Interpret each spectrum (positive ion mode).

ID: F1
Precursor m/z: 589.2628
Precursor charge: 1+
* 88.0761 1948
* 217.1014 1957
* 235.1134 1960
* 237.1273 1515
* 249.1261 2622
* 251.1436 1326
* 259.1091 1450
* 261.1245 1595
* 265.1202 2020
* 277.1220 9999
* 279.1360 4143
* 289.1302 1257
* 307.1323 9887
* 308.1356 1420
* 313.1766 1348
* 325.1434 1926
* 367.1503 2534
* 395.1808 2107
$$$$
Ion formula C31H41O11+; adduct and structure open. (p = 0.94). Observed at 272 s.
Peaks:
  217.1014 C17H13+
  237.1273 C17H17O+
  249.1261 C18H17O+
  259.1091 C19H15O+
  265.1202 C18H17O2+
  277.1220 C19H17O2+
  279.1360 C19H19O2+
  307.1323 C20H19O3+
  313.1766 C20H25O3+
  325.1434 C20H21O4+
  367.1503 C22H23O5+

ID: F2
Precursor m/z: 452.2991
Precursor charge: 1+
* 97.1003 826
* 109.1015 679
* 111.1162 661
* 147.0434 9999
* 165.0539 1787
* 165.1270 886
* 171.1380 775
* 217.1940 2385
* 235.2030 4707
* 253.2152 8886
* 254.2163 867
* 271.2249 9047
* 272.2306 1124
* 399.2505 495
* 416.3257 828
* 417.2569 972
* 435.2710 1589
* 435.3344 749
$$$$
C25H42NO6+; most likely C25H38O6 as [M+NH4]+. No structure assigned. (p = 0.97). Observed at 273 s.
Peaks:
  97.1003 C7H13+
  109.1015 C8H13+
  111.1162 C8H15+
  147.0434 C9H7O2+
  165.0539 C9H9O3+
  165.1270 C11H17O+
  171.1380 C10H19O2+
  217.1940 C16H25+
  253.2152 C16H29O2+
  271.2249 C16H31O3+
  399.2505 C25H35O4+
  435.2710 C25H39O6+

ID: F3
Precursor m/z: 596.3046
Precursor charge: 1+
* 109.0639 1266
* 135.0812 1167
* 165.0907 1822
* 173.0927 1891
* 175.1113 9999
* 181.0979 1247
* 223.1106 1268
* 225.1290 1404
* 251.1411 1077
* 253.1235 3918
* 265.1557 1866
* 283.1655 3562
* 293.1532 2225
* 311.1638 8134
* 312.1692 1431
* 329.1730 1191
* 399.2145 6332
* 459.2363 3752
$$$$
C30H46NO11+; most likely C30H42O11 as [M+NH4]+. No structure assigned. (p = 0.95). Observed at 276 s.
Peaks:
  109.0639 C7H9O+
  165.0907 C10H13O2+
  175.1113 C12H15O+
  223.1106 C16H15O+
  251.1411 C18H19O+
  293.1532 C20H21O2+
  311.1638 C20H23O3+
  329.1730 C20H25O4+
  399.2145 C24H31O5+
  459.2363 C26H35O7+

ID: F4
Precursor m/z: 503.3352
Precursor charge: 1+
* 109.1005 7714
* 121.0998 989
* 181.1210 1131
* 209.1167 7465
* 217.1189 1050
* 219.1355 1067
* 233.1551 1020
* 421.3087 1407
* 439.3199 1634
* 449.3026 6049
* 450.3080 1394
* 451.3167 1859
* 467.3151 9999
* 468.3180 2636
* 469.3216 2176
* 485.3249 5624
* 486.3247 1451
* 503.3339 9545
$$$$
Ion formula C30H47O6+; adduct and structure open. (p = 0.97). Observed at 281 s.
Peaks:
  109.1005 C8H13+
  181.1210 C11H17O2+
  209.1167 C12H17O3+
  421.3087 C29H41O2+
  439.3199 C29H43O3+
  449.3026 C30H41O3+
  467.3151 C30H43O4+
  485.3249 C30H45O5+
  503.3339 precursor

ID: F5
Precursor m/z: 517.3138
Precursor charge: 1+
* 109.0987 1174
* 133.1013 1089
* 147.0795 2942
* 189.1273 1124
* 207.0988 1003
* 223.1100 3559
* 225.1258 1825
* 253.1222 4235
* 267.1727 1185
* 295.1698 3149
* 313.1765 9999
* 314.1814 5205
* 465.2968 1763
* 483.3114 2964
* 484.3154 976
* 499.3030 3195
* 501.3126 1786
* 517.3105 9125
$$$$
Ion formula C30H45O7+; adduct and structure open. (p = 0.96). Observed at 283 s.
Peaks:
  147.0795 C10H11O+
  189.1273 C13H17O+
  223.1100 C16H15O+
  225.1258 C16H17O+
  253.1222 C17H17O2+
  267.1727 C19H23O+
  313.1765 C20H25O3+
  499.3030 C30H43O6+
  517.3105 precursor

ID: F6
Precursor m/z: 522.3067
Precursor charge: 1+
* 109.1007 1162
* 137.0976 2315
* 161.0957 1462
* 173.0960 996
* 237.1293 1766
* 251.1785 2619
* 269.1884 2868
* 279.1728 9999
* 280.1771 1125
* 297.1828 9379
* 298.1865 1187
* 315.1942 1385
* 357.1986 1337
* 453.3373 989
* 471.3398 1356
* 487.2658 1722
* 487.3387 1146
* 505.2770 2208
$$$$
C28H44NO8+; most likely C28H40O8 as [M+NH4]+. No structure assigned. Likely class: Prenol lipids. (p = 0.95). Observed at 286 s.
Peaks:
  109.1007 C8H13+
  161.0957 C11H13O+
  173.0960 C12H13O+
  251.1785 C19H23+
  269.1884 C19H25O+
  279.1728 C20H23O+
  297.1828 C20H25O2+
  315.1942 C20H27O3+
  487.2658 C28H39O7+
  505.2770 C28H41O8+

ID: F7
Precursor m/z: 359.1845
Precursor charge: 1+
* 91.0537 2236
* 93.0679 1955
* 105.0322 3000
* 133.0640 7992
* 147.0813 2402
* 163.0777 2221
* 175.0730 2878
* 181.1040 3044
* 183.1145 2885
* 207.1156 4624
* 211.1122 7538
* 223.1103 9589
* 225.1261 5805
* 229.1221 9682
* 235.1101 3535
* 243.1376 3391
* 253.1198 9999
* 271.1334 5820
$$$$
Ion formula C21H27O5+; adduct and structure open. (p = 0.98). Observed at 287 s.
Peaks:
  91.0537 C7H7+
  105.0322 C7H5O+
  133.0640 C9H9O+
  207.1156 C16H15+
  223.1103 C16H15O+
  225.1261 C16H17O+
  229.1221 C15H17O2+
  243.1376 C16H19O2+
  253.1198 C17H17O2+

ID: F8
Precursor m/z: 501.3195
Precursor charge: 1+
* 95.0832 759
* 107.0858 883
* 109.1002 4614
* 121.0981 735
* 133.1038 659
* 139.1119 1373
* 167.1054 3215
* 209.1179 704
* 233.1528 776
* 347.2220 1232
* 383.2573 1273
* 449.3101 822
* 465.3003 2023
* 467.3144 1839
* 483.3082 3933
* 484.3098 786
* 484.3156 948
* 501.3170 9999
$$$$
Ion formula C30H45O6+; adduct and structure open. (p = 0.95). Observed at 289 s.
Peaks:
  107.0858 C8H11+
  109.1002 C8H13+
  139.1119 C9H15O+
  167.1054 C10H15O2+
  233.1528 C15H21O2+
  347.2220 C21H31O4+
  383.2573 C25H35O3+
  465.3003 C30H41O4+
  483.3082 C30H43O5+
  484.3156 C30H44O5+•
  501.3170 precursor

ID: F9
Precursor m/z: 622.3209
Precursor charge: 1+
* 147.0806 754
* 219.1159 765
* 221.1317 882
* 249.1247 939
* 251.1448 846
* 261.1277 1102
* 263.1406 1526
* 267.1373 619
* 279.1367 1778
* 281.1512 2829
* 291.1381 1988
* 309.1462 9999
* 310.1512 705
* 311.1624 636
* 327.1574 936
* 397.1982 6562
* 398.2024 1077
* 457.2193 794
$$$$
C32H48NO11+; most likely C32H44O11 as [M+NH4]+. No structure assigned. (p = 0.97). Observed at 298 s.
Peaks:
  147.0806 C10H11O+
  219.1159 C17H15+
  221.1317 C17H17+
  249.1247 C18H17O+
  261.1277 C19H17O+
  263.1406 C19H19O+
  267.1373 C18H19O2+
  279.1367 C19H19O2+
  281.1512 C19H21O2+
  291.1381 C20H19O2+
  309.1462 C20H21O3+
  311.1624 C20H23O3+
  327.1574 C20H23O4+
  397.1982 C24H29O5+
  457.2193 C26H33O7+

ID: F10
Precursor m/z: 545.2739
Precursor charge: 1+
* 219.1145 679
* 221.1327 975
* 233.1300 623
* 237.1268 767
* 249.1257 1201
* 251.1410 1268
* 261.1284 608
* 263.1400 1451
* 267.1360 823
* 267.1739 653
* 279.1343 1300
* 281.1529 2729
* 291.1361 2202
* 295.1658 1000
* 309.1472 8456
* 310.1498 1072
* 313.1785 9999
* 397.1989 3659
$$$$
Ion formula C30H41O9+; adduct and structure open. (p = 0.93). Observed at 299 s.
Peaks:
  219.1145 C17H15+
  221.1327 C17H17+
  233.1300 C18H17+
  237.1268 C17H17O+
  249.1257 C18H17O+
  251.1410 C18H19O+
  267.1360 C18H19O2+
  267.1739 C19H23O+
  281.1529 C19H21O2+
  291.1361 C20H19O2+
  309.1472 C20H21O3+
  313.1785 C20H25O3+
  397.1989 C24H29O5+

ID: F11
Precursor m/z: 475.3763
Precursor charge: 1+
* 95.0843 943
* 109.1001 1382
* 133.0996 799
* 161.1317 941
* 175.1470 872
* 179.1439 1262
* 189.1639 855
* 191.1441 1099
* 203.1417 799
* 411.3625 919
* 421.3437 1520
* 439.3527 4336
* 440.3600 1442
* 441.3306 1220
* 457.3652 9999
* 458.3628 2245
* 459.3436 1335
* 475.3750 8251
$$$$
Ion formula C30H51O4+; adduct and structure open. (p = 1.00). Observed at 301 s.
Peaks:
  95.0843 C7H11+
  109.1001 C8H13+
  175.1470 C13H19+
  189.1639 C14H21+
  203.1417 C14H19O+
  411.3625 C29H47O+
  421.3437 C30H45O+
  439.3527 C30H47O2+
  457.3652 C30H49O3+
  459.3436 C29H47O4+
  475.3750 precursor

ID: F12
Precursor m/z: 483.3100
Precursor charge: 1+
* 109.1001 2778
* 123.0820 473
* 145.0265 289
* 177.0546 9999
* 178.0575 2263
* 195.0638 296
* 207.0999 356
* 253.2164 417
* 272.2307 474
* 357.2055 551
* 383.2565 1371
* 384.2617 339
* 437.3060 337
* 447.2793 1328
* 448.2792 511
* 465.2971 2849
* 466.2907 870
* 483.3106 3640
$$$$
Ion formula C30H43O5+; adduct and structure open. This ion alone may not settle the call. (p = 0.94). Observed at 302 s.
Peaks:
  109.1001 C8H13+
  177.0546 C10H9O3+
  253.2164 C16H29O2+
  357.2055 C22H29O4+
  383.2565 C25H35O3+
  465.2971 C30H41O4+
  483.3106 precursor

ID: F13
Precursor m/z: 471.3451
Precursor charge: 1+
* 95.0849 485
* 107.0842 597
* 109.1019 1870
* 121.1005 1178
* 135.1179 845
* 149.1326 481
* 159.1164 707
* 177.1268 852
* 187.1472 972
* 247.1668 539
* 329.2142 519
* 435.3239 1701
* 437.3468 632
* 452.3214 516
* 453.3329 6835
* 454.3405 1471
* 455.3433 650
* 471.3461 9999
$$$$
Ion formula C30H47O4+; adduct and structure open. (p = 1.00). Observed at 303 s.
Peaks:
  95.0849 C7H11+
  107.0842 C8H11+
  159.1164 C12H15+
  177.1268 C12H17O+
  187.1472 C14H19+
  247.1668 C16H23O2+
  435.3239 C30H43O2+
  453.3329 C30H45O3+
  454.3405 C30H46O3+•
  471.3461 precursor

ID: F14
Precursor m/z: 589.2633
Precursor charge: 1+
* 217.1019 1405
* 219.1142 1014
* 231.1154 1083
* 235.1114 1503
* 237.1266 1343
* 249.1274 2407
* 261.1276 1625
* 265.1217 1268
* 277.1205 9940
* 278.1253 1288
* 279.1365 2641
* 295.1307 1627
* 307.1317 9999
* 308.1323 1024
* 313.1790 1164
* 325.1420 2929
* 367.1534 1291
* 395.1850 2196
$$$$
Ion formula C31H41O11+; adduct and structure open. (p = 0.94). Observed at 305 s.
Peaks:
  231.1154 C18H15+
  235.1114 C17H15O+
  237.1266 C17H17O+
  249.1274 C18H17O+
  261.1276 C19H17O+
  265.1217 C18H17O2+
  277.1205 C19H17O2+
  279.1365 C19H19O2+
  295.1307 C19H19O3+
  307.1317 C20H19O3+
  313.1790 C20H25O3+
  325.1420 C20H21O4+
  367.1534 C22H23O5+
  395.1850 C24H27O5+

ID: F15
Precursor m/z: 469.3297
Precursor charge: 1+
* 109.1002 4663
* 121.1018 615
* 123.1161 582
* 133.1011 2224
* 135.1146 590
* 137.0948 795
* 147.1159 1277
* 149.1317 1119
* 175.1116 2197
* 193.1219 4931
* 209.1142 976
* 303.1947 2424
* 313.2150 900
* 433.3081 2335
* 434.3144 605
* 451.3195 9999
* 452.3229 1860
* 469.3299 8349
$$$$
Ion formula C30H45O4+; adduct and structure open. (p = 1.00). Observed at 305 s.
Peaks:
  109.1002 C8H13+
  123.1161 C9H15+
  137.0948 C9H13O+
  147.1159 C11H15+
  175.1116 C12H15O+
  193.1219 C12H17O2+
  303.1947 C19H27O3+
  313.2150 C21H29O2+
  433.3081 C30H41O2+
  451.3195 C30H43O3+
  469.3299 precursor

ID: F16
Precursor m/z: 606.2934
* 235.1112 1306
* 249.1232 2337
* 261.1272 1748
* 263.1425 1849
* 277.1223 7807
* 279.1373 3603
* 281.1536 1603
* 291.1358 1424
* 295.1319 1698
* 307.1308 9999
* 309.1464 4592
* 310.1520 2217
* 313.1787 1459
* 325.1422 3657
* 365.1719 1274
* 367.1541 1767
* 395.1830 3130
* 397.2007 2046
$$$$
Unassigned. Observed at 305 s.

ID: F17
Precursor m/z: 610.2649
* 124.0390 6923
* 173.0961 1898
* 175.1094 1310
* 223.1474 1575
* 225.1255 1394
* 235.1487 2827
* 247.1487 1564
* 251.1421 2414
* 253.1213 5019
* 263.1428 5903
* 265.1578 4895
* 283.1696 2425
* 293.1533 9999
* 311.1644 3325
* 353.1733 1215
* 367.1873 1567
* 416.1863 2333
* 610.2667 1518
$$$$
Unassigned. Observed at 307 s.

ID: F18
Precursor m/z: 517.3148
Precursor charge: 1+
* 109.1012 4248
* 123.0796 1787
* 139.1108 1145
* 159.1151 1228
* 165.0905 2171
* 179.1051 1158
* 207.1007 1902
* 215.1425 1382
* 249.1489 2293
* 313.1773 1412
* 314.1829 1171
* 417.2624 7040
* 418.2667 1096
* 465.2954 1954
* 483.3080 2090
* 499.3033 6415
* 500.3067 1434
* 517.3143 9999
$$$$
Ion formula C30H45O7+; adduct and structure open. (p = 1.00). Observed at 312 s.
Peaks:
  109.1012 C8H13+
  123.0796 C8H11O+
  139.1108 C9H15O+
  165.0905 C10H13O2+
  179.1051 C11H15O2+
  207.1007 C12H15O3+
  215.1425 C15H19O+
  313.1773 C20H25O3+
  417.2624 C25H37O5+
  499.3033 C30H43O6+
  517.3143 precursor

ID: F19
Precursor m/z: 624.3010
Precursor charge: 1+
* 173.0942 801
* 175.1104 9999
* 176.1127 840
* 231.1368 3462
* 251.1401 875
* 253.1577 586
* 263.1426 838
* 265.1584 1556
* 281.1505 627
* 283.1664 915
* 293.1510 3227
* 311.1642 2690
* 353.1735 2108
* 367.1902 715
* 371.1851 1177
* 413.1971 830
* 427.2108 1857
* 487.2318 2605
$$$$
C31H46NO12+; most likely C31H42O12 as [M+NH4]+. No structure assigned. (p = 0.98). Observed at 314 s.
Peaks:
  175.1104 C12H15O+
  231.1368 C15H19O2+
  253.1577 C18H21O+
  263.1426 C19H19O+
  265.1584 C19H21O+
  283.1664 C19H23O2+
  293.1510 C20H21O2+
  311.1642 C20H23O3+
  353.1735 C22H25O4+
  367.1902 C23H27O4+
  371.1851 C22H27O5+
  427.2108 C25H31O6+
  487.2318 C27H35O8+

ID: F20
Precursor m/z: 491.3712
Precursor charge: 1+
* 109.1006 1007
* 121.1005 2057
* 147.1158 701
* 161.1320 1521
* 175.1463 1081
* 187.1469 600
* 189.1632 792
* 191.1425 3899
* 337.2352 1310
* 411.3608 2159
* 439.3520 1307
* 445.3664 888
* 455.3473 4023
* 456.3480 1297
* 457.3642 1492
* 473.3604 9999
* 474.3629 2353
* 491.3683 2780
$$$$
Tentative composition C30H51O5+. (p = 0.76). Observed at 315 s.
Peaks:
  109.1006 C8H13+
  147.1158 C11H15+
  175.1463 C13H19+
  187.1469 C14H19+
  189.1632 C14H21+
  191.1425 C13H19O+
  337.2352 C20H33O4+
  411.3608 C29H47O+
  445.3664 C29H49O3+
  455.3473 C30H47O3+
  473.3604 C30H49O4+
  491.3683 precursor

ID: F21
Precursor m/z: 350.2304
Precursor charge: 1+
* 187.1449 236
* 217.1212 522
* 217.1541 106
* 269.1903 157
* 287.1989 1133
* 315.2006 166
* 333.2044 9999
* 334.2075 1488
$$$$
C20H32NO4+; most likely C20H28O4 as [M+NH4]+. No structure assigned. (p = 0.94). Observed at 319 s.
Peaks:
  217.1212 C14H17O2+
  287.1989 C19H27O2+
  333.2044 C20H29O4+

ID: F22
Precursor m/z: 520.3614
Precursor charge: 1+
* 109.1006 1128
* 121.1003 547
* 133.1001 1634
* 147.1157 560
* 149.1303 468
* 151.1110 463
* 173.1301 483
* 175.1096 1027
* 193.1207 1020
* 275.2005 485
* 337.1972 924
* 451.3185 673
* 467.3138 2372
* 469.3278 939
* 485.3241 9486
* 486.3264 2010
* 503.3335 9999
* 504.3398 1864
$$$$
Tentative composition C30H50NO6+. This ion alone may not settle the call. (p = 0.86). Observed at 322 s.
Peaks:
  109.1006 C8H13+
  147.1157 C11H15+
  151.1110 C10H15O+
  193.1207 C12H17O2+
  275.2005 C18H27O2+
  467.3138 C30H43O4+
  485.3241 C30H45O5+
  503.3335 C30H47O6+

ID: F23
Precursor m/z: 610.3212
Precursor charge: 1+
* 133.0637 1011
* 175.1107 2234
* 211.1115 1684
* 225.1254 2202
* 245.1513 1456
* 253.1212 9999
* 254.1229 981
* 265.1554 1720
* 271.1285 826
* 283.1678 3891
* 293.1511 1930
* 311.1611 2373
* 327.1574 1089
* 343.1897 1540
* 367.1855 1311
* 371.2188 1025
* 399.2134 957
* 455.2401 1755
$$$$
C31H48NO11+; most likely C31H44O11 as [M+NH4]+. No structure assigned. (p = 0.93). Observed at 323 s.
Peaks:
  133.0637 C9H9O+
  175.1107 C12H15O+
  211.1115 C15H15O+
  225.1254 C16H17O+
  245.1513 C16H21O2+
  253.1212 C17H17O2+
  283.1678 C19H23O2+
  293.1511 C20H21O2+
  311.1611 C20H23O3+
  327.1574 C20H23O4+
  343.1897 C21H27O4+
  371.2188 C23H31O4+
  399.2134 C24H31O5+

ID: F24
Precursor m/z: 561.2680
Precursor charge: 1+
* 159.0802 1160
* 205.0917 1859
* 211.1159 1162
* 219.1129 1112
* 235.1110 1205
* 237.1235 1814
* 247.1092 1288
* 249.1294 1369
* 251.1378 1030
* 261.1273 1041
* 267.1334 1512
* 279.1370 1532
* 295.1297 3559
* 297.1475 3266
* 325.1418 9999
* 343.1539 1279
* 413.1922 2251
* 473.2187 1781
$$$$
Ion formula C30H41O10+; adduct and structure open. (p = 0.99). Observed at 323 s.
Peaks:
  159.0802 C11H11O+
  211.1159 C8H19O6+
  235.1110 C17H15O+
  247.1092 C18H15O+
  261.1273 C19H17O+
  279.1370 C19H19O2+
  295.1297 C19H19O3+
  297.1475 C19H21O3+
  325.1418 C20H21O4+
  343.1539 C20H23O5+
  413.1922 C24H29O6+

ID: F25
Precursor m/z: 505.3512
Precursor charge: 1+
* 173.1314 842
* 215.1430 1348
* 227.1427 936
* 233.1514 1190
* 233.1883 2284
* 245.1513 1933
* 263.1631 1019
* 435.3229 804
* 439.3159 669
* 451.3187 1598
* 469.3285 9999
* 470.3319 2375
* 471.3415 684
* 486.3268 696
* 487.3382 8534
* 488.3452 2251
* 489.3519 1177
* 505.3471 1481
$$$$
Ion formula C30H49O6+; adduct and structure open. (p = 0.99). Observed at 324 s.
Structure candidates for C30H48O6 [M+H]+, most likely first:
  0.15 CC1(C)CC2C3=CCC4C5(C)CCC(=O)C(C)(CO)C5CCC4(C)C3(C)CC(O)C2(CO)C(O)C1O
  0.85 not listed
Peaks:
  173.1314 C13H17+
  215.1430 C15H19O+
  227.1427 C16H19O+
  233.1514 C15H21O2+
  233.1883 C16H25O+
  245.1513 C16H21O2+
  263.1631 C16H23O3+
  439.3159 C29H43O3+
  451.3187 C30H43O3+
  469.3285 C30H45O4+
  487.3382 C30H47O5+
  488.3452 C30H48O5+•
  505.3471 precursor

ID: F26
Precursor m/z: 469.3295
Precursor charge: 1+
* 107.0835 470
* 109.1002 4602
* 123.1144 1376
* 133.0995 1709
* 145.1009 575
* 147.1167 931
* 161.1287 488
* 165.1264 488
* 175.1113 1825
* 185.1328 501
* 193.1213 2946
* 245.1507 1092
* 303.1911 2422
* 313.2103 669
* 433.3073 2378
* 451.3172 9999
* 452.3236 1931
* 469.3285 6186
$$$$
Ion formula C30H45O4+; adduct and structure open. (p = 1.00). Observed at 332 s.
Peaks:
  109.1002 C8H13+
  145.1009 C11H13+
  147.1167 C11H15+
  165.1264 C11H17O+
  175.1113 C12H15O+
  193.1213 C12H17O2+
  433.3073 C30H41O2+
  451.3172 C30H43O3+
  452.3236 C30H44O3+•
  469.3285 precursor

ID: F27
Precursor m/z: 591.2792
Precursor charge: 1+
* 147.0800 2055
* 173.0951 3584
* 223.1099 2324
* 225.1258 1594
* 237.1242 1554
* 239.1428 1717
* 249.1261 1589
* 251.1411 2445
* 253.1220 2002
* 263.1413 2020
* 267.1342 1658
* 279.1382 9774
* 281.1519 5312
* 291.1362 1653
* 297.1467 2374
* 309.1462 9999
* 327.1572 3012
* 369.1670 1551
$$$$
C31H43O11+; most likely C31H42O11 as [M+H]+. No structure assigned. (p = 0.95). Observed at 334 s.
Peaks:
  147.0800 C10H11O+
  173.0951 C12H13O+
  223.1099 C16H15O+
  225.1258 C16H17O+
  239.1428 C17H19O+
  249.1261 C18H17O+
  251.1411 C18H19O+
  253.1220 C17H17O2+
  263.1413 C19H19O+
  279.1382 C19H19O2+
  281.1519 C19H21O2+
  291.1362 C20H19O2+
  297.1467 C19H21O3+
  309.1462 C20H21O3+
  327.1572 C20H23O4+
  369.1670 C22H25O5+

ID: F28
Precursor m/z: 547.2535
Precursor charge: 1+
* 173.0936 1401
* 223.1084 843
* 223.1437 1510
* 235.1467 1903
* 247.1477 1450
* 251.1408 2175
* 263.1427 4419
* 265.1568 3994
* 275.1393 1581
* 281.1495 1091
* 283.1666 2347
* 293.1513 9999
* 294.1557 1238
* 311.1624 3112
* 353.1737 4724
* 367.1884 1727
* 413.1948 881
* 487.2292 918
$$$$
Ion formula C29H39O10+; adduct and structure open. (p = 0.99). Observed at 336 s.
Peaks:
  235.1467 C18H19+
  247.1477 C19H19+
  251.1408 C18H19O+
  263.1427 C19H19O+
  265.1568 C19H21O+
  283.1666 C19H23O2+
  293.1513 C20H21O2+
  311.1624 C20H23O3+
  353.1737 C22H25O4+
  367.1884 C23H27O4+
  413.1948 C24H29O6+
  487.2292 C27H35O8+

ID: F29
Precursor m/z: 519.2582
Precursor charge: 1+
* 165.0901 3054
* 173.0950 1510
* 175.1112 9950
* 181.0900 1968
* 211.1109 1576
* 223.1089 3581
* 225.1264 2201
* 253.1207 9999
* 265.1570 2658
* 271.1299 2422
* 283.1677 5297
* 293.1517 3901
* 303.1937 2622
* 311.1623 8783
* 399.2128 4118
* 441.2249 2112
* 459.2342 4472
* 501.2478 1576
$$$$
C28H39O9+; most likely C28H38O9 as [M+H]+. No structure assigned. (p = 0.90). Observed at 342 s.
Peaks:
  165.0901 C10H13O2+
  173.0950 C12H13O+
  175.1112 C12H15O+
  211.1109 C15H15O+
  225.1264 C16H17O+
  253.1207 C17H17O2+
  265.1570 C19H21O+
  283.1677 C19H23O2+
  293.1517 C20H21O2+
  303.1937 C19H27O3+
  311.1623 C20H23O3+
  399.2128 C24H31O5+
  441.2249 C26H33O6+
  459.2342 C26H35O7+
  501.2478 C28H37O8+

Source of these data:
Source: Euphorbia myrsinites
Mass spectrometer: Maxis II q-TOF
Preparation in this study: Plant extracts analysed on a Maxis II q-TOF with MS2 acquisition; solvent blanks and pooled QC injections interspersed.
Data set: Various plant parts
Keywords: Euphorbia, LC-MS
